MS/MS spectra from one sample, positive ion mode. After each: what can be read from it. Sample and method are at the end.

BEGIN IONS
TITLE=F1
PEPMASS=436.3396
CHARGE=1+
436.343 100 precursor
149.022 59 C8H5O3+
391.284 41 C24H39O4+ loss of C2H7N
167.035 11 C8H7O4+
419.379 11
256.964 10
418.382 9
279.158 8 C16H23O4+
419.360 6
278.210 6 C17H28NO2+
88.113 4
419.307 4
261.151 4
113.133 3 C8H17+
294.207 3 C17H28NO3+
274.968 3
249.203 3
316.000 2
57.071 2
289.992 2
100.112 2
END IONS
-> Ion C26H46NO4+, likely [M+NH4]+ of C26H42O4; structure open. Likely class: Benzene and substituted derivatives. It comes off at 3.8 min.

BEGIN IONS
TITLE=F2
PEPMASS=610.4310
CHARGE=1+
610.428 100 precursor
417.370 85 C28H49O2+
151.075 40 C9H11O2+
557.383 27 C34H53O6+ loss of 2 H2O + NH3
482.374 13 C32H50O3+•
593.473 9
441.365 6
575.470 6
557.459 5
175.073 4
277.218 3
593.393 3
279.229 3
295.224 3
END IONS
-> Ion C34H60NO8+, likely [M+NH4]+ of C34H56O8; structure open. Likely class: Prenol lipids. It comes off at 2.9 min.
Structure candidates for C34H56O8 [M+NH4]+, most likely first: Cc1c(OC2OC(C(=O)O)C(O)C(O)C2O)cc2c(c1C)OC(C)(CCCC(C)CCCC(C)CCCC(C)C)CC2 (in silico) (19%); none of these (81%)

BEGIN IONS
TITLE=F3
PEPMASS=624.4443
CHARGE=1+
431.388 100 C29H51O2+
624.447 62 precursor
165.091 45 C10H13O2+
607.420 13 C35H59O8+ loss of NH3
END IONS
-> Ion C35H62NO8+, likely [M+NH4]+ of C35H58O8; structure open. It comes off at 3.1 min.
Structure candidates for C35H58O8 [M+NH4]+, most likely first: Cc1c(C)c2c(c(C)c1OC1OC(C(=O)O)C(O)C(O)C1O)CCC(C)(CCCC(C)CCCC(C)CCCC(C)C)O2 (in silico) (23%); none of these (77%)

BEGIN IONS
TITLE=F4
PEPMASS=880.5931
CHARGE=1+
603.536 100 C39H71O4+
863.564 14 C45H84O13P+ loss of NH3
880.590 14 precursor
END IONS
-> Ion C45H87NO13P+, likely [M+NH4]+ of C45H83O13P; structure open. It comes off at 5.7 min.

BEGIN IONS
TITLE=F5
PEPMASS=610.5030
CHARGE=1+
575.468 100 C36H63O5+ loss of H2O + NH3
593.477 91 C36H65O6+ loss of NH3
557.455 38 C36H61O4+ loss of 2 H2O + NH3
610.497 37 precursor
279.233 36 C18H31O2+
327.227 20
328.231 19
403.358 17 C27H47O2+
277.216 10 C18H29O2+
295.225 8 C18H31O3+
297.241 7 C18H33O3+
389.338 7
539.448 7 C36H59O3+ loss of H9NO3
391.348 6
463.347 5
295.196 4
173.130 4
261.219 4
315.255 3
419.340 3
547.472 3
263.239 3
461.363 3
END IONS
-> Ion C36H68NO6+, likely [M+NH4]+ of C36H64O6; structure open. It comes off at 2.4 min.

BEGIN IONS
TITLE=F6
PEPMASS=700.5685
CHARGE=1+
682.560 100 C40H76NO7+ loss of H2O
683.476 57
264.269 51 C18H34N+
700.567 51 precursor
520.507 51 C34H66NO2+
502.497 13 C34H64NO+
119.086 9 C9H11+
538.521 6 C34H68NO3+
120.089 5
282.280 5 C18H36NO+
252.266 4
490.496 4
665.507 4
END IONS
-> Level 3: HexCer 18:1;O2/16:0 | C40H77NO8 | [M+H]+. It comes off at 6.1 min.

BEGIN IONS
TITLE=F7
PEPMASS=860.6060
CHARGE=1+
860.598 100
842.595 65 C46H84NO12+ loss of H2O
518.493 62 C34H64NO2+
262.253 19 C18H32N+
536.503 11 C34H66NO3+
500.479 9
680.547 3 C40H74NO7+
280.263 2 C18H34NO+
798.474 2
694.518 2
END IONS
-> Hex2Cer 18:2;O2/16:0, C46H85NO13, [M+H]+ (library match). It comes off at 5.3 min.

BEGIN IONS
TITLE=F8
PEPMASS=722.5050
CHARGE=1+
722.509 100 precursor
359.257 56 C23H35O3+
364.261 34
184.073 23 C5H15NO4P+
581.473 12
581.496 10 C39H65O3+
266.289 5
185.078 5
186.079 4
267.212 4 C20H27+
362.250 4
361.269 4
131.083 4
173.133 2
279.271 2
117.070 2
185.070 2
END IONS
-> The ion is C41H73NO7P+. It comes off at 6.3 min.

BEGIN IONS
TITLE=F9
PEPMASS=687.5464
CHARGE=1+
687.542 100 precursor
184.073 48 C5H15NO4P+
627.314 12
645.314 3
646.310 2
669.535 2 C38H74N2O5P+ loss of H2O
124.996 2
END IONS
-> Lipid: SM 33:2;O2 (C38H75N2O6P, [M+H]+). It comes off at 5.1 min.

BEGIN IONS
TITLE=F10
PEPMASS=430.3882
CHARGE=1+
430.389 100 precursor
297.279 15 C19H37O2+
174.148 15 C9H20NO2+
156.138 4 C9H18NO+
412.376 2 C25H50NO3+ loss of H2O
98.096 1 C6H12N+
413.362 1 C25H49O4+ loss of NH3
395.346 1
57.071 1
71.086 1
END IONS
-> Ion C25H52NO4+, likely [M+H]+ of C25H51NO4; structure open. It comes off at 4.3 min.
Structure candidates for C25H51NO4 [M+H]+, most likely first: CCCCCCCCCCCCCCCC(=O)OC(C)CN(CC(C)O)CC(C)O (in silico) (17%); none of these (83%)

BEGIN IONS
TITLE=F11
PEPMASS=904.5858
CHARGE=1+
627.534 100 C41H71O4+
887.565 15 C47H84O13P+ loss of NH3
341.307 6
END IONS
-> PI 38:4, C47H83O13P, [M+NH4]+; phosphatidylinositol by its class-specific fragments. Only the total of carbons and double bonds is known. It comes off at 6.0 min.

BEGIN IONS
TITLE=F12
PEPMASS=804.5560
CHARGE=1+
804.555 100 precursor
184.073 16 C5H15NO4P+
220.177 15
219.174 14 C15H23O+
221.180 7
787.534 5
222.184 1
END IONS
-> [M+H]+ of PC 38:7, C46H78NO8P (rule-based lipid annotation). Only the total of carbons and double bonds is known. It comes off at 5.6 min.

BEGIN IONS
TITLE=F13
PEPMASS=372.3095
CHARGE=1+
263.236 100 C18H31O+
355.285 56 C21H39O4+ loss of NH3
337.275 55 C21H37O3+ loss of H2O + NH3
245.225 52 C18H29+
372.311 32 precursor
355.108 27
121.101 12 C9H13+
81.071 11 C6H9+
149.132 11 C11H17+
109.102 11 C8H13+
309.311 10
163.144 10
295.192 10
123.116 9
135.118 8 C10H15+
133.103 8
165.163 7 C12H21+
95.085 7 C7H11+
175.150 7
291.308 7
355.199 7
67.054 6 C5H7+
119.085 6 C9H11+
83.087 6
355.329 6
165.126 5
151.108 5
107.085 4 C8H11+
END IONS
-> The ion is C21H42NO4+. It comes off at 2.3 min.

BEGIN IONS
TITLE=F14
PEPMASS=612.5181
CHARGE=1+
577.482 100 C36H65O5+ loss of H2O + NH3
595.492 59 C36H67O6+ loss of NH3
559.469 48 C36H63O4+ loss of 2 H2O + NH3
279.232 19 C18H31O2+
435.348 15
612.520 14 precursor
391.357 14 C26H47O2+
405.372 11 C27H49O2+
315.251 6 C18H35O4+
297.243 6 C18H33O3+
541.460 5 C36H61O3+ loss of H9NO3
185.117 4
375.362 4
552.437 4
421.368 3
END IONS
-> Ion C36H70NO6+, likely [M+NH4]+ of C36H66O6; structure open. It comes off at 2.3 min.

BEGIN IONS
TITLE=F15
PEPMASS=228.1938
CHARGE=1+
228.196 100 precursor
175.148 49 C13H19+ loss of 2 H2O + NH3
149.059 47
193.157 32
211.168 30 C13H23O2+ loss of NH3
95.085 28 C7H11+
67.056 24
109.101 21 C8H13+
105.035 20
81.071 18 C6H9+
211.098 14
83.085 12 C6H11+
55.055 11
133.101 7 C10H13+ loss of C3H13NO2
119.085 7 C9H11+
79.057 6
77.039 6 C6H5+
97.103 5
147.115 4
137.096 4
123.118 4
93.071 4 C7H9+
69.072 3
151.111 3 C10H15O+ loss of C3H11NO
151.150 3
135.116 3 C10H15+ loss of C3H11NO2
END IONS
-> The ion is C13H26NO2+. It comes off at 3.4 min.

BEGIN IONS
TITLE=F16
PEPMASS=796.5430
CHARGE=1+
796.544 100 precursor
737.469 11 C39H71NaO9P+ loss of C3H9N
613.480 11
184.072 3
465.236 2 C23H39NaO6P+
711.536 2
591.501 2
794.343 1
711.573 1
778.588 1
778.521 1
146.982 1 C2H5NaO4P+
794.021 1
524.313 1 C26H48NNaO6P+
414.266 1
END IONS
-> Lipid PC 34:2;O (C42H80NO9P, [M+Na]+); chains and positions are not fixed. It comes off at 5.6 min.

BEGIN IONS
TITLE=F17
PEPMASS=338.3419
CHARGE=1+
338.342 100 precursor
321.315 20 C22H41O+ loss of NH3
303.305 11 C22H39+ loss of H2O + NH3
69.072 4
135.117 4 C10H15+
83.087 3
97.102 3 C7H13+
149.132 3 C11H17+
121.101 3 C9H13+
57.072 3
55.057 2
163.148 2 C12H19+
95.086 2 C7H11+
81.071 2 C6H9+
128.107 2 C7H14NO+
114.091 2 C6H12NO+
71.087 2
111.117 1 C8H15+
109.101 1 C8H13+
125.097 1 C8H13O+
123.117 1 C9H15+
111.081 1 C7H11O+
142.123 1 C8H16NO+
282.280 1 C18H36NO+ loss of C4H8
139.111 1 C9H15O+
240.232 1 C15H30NO+ loss of C7H14
177.164 1 C13H21+
226.217 1 C14H28NO+
END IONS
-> The ion is C22H44NO+. It comes off at 4.4 min.

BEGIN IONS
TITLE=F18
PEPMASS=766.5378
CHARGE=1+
766.547 100
625.517 89
758.567 28
184.073 17 C5H15NO4P+
339.290 7 C21H39O3+
END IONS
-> Level 4: C43H77NO8P+. It comes off at 6.5 min.

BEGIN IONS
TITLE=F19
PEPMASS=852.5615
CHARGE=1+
575.503 100 C37H67O4+
835.529 17 C43H80O13P+ loss of NH3
852.550 13 precursor
END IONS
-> Lipid: PI 34:2 (C43H79O13P, [M+NH4]+). Sum composition; the individual chains are not resolved. It comes off at 5.1 min.

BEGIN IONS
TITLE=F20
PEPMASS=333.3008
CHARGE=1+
151.097 100 C6H15O4+
89.060 42
91.053 6 C7H7+
END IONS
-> Ion C19H41O4+, likely [M+H]+ of C19H40O4; structure open. It comes off at 2.3 min.
Structure candidates for C19H40O4 [M+H]+, most likely first: 2-[2-(2-tridecoxyethoxy)ethoxy]ethanol, CCCCCCCCCCCCCOCCOCCOCCO (46%); 2-[2-[2-(11-methyldodecoxy)ethoxy]ethoxy]ethanol, CC(C)CCCCCCCCCCOCCOCCOCCO (5%); none of these (49%)

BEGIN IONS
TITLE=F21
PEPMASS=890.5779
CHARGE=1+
613.517 100 C40H69O4+
890.578 20 precursor
873.547 12 C46H82O13P+ loss of NH3
327.291 5 C20H39O3+
END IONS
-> Lipid: PI 37:4 (C46H81O13P, [M+NH4]+). Sum composition; the individual chains are not resolved. It comes off at 5.4 min.

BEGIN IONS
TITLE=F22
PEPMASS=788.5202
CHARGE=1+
730.538 100
647.504 46 C43H67O4+
184.073 28 C5H15NO4P+
603.539 9
728.557 4
END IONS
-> Precursor ion composition C45H75NO8P+; no structure assigned. It comes off at 5.9 min.

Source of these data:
Method: positive mode
Run type: pooled QC
Dataset: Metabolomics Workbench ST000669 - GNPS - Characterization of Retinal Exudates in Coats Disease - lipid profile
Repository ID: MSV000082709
